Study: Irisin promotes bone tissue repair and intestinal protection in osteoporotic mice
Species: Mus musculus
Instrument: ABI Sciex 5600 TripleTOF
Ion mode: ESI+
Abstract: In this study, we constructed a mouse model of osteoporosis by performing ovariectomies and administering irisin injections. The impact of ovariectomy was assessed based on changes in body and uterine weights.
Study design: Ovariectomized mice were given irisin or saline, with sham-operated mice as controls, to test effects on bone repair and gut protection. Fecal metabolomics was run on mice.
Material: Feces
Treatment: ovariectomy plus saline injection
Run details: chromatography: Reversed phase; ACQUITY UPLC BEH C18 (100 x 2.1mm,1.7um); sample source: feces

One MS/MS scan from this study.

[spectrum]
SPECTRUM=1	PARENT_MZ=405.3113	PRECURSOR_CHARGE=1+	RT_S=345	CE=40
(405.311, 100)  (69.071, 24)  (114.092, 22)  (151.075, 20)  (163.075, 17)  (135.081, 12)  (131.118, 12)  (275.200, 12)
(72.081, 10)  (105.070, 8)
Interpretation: Composition C24H41N2O3+; not identified further. Another ion of the same compound would help confirm this.
